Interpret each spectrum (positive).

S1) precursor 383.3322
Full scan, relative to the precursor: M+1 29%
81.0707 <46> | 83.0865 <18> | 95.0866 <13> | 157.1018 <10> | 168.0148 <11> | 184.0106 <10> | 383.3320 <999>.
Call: Fragments: 157.1018 C12H13+, 95.0866 C7H11+, 83.0865 C6H11+, 81.0707 C6H9+. The ion is C27H43O+. Likely class: Steroids and steroid derivatives. Retention 187 s. Collision energy 25.

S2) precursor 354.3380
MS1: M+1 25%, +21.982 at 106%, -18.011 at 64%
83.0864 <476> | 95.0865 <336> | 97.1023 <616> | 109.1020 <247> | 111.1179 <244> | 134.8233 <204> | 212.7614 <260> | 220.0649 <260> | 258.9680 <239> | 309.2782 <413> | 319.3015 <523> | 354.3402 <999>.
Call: Main product ions: 319.3015 C22H39O+, 97.1023 C7H13+, 83.0864 C6H11+. The ion is C22H44NO2+. Retention 188 s. Collision energy 25.

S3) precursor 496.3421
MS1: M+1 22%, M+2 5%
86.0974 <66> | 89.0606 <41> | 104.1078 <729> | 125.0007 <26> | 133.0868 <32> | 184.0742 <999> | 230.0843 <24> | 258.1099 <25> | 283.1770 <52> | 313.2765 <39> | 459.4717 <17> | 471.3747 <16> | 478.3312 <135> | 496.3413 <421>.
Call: Fragment formulas: 184.0742 C5H15NO4P+, 104.1078 C5H14NO+, 86.0974 C5H12N+. [M+H]+ of LPC 16:0, C24H50NO7P (rule-based lipid annotation). Retention 189 s. Collision energy 25.

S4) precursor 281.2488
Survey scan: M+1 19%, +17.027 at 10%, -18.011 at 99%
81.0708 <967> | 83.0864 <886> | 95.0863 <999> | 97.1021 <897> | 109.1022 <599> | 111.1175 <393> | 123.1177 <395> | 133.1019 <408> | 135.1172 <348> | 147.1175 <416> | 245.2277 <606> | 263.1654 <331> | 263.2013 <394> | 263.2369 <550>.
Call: Fragments: 97.1021 C7H13+, 95.0863 C7H11+, 83.0864 C6H11+, 81.0708 C6H9+. The ion is C18H33O2+. Likely class: Fatty Acyls. Retention 189 s. Collision energy 25.

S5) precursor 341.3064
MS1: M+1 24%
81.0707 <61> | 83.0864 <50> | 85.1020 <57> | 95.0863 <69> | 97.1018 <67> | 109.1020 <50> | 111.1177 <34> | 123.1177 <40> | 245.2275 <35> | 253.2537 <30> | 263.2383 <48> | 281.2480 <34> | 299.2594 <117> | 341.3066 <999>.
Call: Main product ions: 299.2594 C18H35O3+, 109.1020 C8H13+, 97.1018 C7H13+, 95.0863 C7H11+, 85.1020 C6H13+, 81.0707 C6H9+. The ion is C21H41O3+. Likely class: Glycerolipids. Retention 190 s. Collision energy 25.

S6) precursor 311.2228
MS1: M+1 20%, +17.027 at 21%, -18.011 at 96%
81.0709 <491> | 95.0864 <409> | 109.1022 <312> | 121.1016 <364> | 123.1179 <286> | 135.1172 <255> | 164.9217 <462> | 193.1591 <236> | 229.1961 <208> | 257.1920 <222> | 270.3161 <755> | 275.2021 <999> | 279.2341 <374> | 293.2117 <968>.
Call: Peaks explained: 275.2021 C18H27O2+, 95.0864 C7H11+, 81.0709 C6H9+. The ion is C18H31O4+. Retention 190 s. Collision energy 25.

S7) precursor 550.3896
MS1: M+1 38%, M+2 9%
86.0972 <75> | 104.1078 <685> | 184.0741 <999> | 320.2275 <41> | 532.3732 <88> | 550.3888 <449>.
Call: Fragments: 184.0741 C5H15NO4P+, 104.1078 C5H14NO+, 86.0972 C5H12N+. [M+H]+ of LPC 20:1, C28H56NO7P (rule-based lipid annotation). Retention 191 s. Collision energy 25.

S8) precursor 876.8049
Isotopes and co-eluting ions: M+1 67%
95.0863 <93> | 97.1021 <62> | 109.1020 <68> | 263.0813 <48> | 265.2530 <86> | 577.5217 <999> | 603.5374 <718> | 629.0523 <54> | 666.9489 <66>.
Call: Fragments: 603.5374 C39H71O4+, 577.5217 C37H69O4+. Level 3: TG 52:2 | C55H102O6 | [M+NH4]+. Retention 191 s. Collision energy 25.

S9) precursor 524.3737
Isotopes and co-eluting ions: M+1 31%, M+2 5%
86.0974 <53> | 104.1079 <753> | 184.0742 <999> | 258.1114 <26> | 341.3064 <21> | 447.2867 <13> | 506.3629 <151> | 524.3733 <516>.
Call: Fragments: 506.3629 C26H53NO6P+, 184.0742 C5H15NO4P+, 104.1079 C5H14NO+, 86.0974 C5H12N+. lysophosphatidylcholine; LPC 18:0; C26H54NO7P; [M+H]+. The spectrum gives chain length, not branching or attachment site. Retention 193 s. Collision energy 25.

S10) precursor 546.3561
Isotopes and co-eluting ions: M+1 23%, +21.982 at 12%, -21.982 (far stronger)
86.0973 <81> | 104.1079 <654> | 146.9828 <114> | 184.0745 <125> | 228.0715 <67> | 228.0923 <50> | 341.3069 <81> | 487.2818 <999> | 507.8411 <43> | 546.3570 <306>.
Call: Neutral losses: C3H9N (trimethylamine) to 487.2818. Marker ions: 104.1079 choline. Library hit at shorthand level: LPC 18:0 | C26H54NO7P | [M+Na]+. Class: lysophosphatidylcholine. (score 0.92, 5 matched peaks). Retention 194 s. Collision energy 25.

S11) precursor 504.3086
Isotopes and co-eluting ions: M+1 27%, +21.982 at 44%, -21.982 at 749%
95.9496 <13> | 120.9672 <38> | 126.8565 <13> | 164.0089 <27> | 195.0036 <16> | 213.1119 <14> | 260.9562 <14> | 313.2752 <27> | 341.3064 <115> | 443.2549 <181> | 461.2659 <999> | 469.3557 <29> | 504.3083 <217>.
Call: Peaks explained: 461.2659 C21H43NaO7P+, 195.0036 C3H9NaO6P+, 164.0089 C2H8NNaO4P+. C23H48NO7P, seen as [M+Na]+: LPE 18:0. Class: lysophosphatidylethanolamine. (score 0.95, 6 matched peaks). Retention 194 s. Collision energy 25.

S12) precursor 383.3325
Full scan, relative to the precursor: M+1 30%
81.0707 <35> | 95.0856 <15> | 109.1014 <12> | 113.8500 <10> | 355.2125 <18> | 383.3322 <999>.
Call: Fragment formulas: 109.1014 C8H13+, 95.0856 C7H11+, 81.0707 C6H9+. The ion is C27H43O+. Likely class: Steroids and steroid derivatives. Retention 194 s. Collision energy 25.
Structure candidates, most likely first: 3,5-cholestadien-7-one, CC(C)CCCC(C)C1CCC2C3C(=O)C=C4C=CCCC4(C)C3CCC12C as [M+H]+ (0.33) | CC(C)CCCC(C)C1CCC2C3C(C=O)=C4C=CCCC4(C)C3CCC12C as [M+H]+ (0.16) | 7-Oxocholesterol, CC(C)CCCC(C)C1CCC2C3C(=O)C=C4CC(O)CCC4(C)C3CCC12C as [M+H-H2O]+ (0.15) | 7beta-hydroperoxycholesterol, CC(C)CCCC(C)C1CCC2C3C(OO)C=C4CC(O)CCC4(C)C3CCC12C as [M+H-2H2O]+ (0.03) | other (0.33)

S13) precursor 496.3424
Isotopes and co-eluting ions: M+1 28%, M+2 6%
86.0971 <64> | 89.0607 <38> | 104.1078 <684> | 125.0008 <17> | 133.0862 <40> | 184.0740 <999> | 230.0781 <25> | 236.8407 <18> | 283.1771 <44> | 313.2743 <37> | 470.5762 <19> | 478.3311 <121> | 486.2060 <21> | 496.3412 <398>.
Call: [M+H]+ of LPC 16:0, C24H50NO7P (rule-based lipid annotation). Retention 195 s. Collision energy 25.

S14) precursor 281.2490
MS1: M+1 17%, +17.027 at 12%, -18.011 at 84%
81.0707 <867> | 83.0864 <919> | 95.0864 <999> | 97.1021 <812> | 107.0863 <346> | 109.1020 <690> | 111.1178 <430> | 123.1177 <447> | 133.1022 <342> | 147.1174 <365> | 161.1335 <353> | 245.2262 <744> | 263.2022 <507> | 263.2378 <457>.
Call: Main product ions: 97.1021 C7H13+, 95.0864 C7H11+, 83.0864 C6H11+, 81.0707 C6H9+. The ion is C18H33O2+. Likely class: Fatty Acyls. Retention 195 s. Collision energy 25.

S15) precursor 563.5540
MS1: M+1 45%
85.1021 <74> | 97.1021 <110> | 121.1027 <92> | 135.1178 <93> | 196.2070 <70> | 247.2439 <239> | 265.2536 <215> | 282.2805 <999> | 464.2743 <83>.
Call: Fragment formulas: 282.2805 C18H36NO+, 247.2439 C18H31+, 135.1178 C10H15+, 97.1021 C7H13+. The ion is C36H71N2O2+. Likely class: Fatty Acyls. Retention 196 s. Collision energy 25.

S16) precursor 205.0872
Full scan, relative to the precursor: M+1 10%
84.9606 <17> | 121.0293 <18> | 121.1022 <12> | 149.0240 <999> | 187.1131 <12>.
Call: The ion is C12H13O3+. Retention 196 s. Collision energy 25.
Structure candidates for C12H14O4 [M+H-H2O]+, most likely first: Diethyl phthalate, CCOC(=O)c1ccccc1C(=O)OCC (0.27) | other (0.73)

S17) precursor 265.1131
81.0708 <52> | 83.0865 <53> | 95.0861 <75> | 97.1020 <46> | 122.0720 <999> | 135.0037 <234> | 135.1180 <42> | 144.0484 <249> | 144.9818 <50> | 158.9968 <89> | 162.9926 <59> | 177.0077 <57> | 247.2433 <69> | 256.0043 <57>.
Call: Main product ions: 144.0484 C6H10NOS+, 122.0720 C6H8N3+, 95.0861 C7H11+. The ion is C12H17N4OS+. Likely class: Diazines. Retention 198 s. Collision energy 25.

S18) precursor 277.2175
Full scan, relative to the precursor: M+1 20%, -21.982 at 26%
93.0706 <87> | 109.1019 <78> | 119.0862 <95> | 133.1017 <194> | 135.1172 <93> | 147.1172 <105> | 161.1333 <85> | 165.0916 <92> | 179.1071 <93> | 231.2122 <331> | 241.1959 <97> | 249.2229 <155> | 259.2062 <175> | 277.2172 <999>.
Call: Peaks explained: 249.2229 C17H29O+, 231.2122 C17H27+, 147.1172 C11H15+, 133.1017 C10H13+. The ion is C18H29O2+. Retention 198 s. Collision energy 25.

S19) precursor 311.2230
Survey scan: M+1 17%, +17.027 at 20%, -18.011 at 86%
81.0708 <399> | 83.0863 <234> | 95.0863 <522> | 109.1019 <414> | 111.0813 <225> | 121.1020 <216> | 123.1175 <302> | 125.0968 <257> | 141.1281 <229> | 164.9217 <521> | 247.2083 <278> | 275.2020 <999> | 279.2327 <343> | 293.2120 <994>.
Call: Main product ions: 275.2020 C18H27O2+, 95.0863 C7H11+. The ion is C18H31O4+. Retention 199 s. Collision energy 25.

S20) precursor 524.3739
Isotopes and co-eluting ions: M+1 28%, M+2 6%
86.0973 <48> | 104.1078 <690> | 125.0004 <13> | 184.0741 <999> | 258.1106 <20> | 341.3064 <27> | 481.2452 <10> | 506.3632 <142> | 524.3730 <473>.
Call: Fragment formulas: 506.3632 C26H53NO6P+, 184.0741 C5H15NO4P+, 104.1078 C5H14NO+, 86.0973 C5H12N+. lysophosphatidylcholine; LPC 18:0; C26H54NO7P; [M+H]+. Retention 200 s. Collision energy 25.

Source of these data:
Source: Mus musculus
Acquired on: Thermo Q Exactive Plus Orbitrap
Study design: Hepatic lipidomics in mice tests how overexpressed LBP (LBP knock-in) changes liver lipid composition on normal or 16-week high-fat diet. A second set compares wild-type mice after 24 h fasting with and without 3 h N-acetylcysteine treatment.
Method: positive mode, reversed phase C18
Time: 16 weeks
Treatment: normal diet
Genotype: wild type
Material: liver
Project: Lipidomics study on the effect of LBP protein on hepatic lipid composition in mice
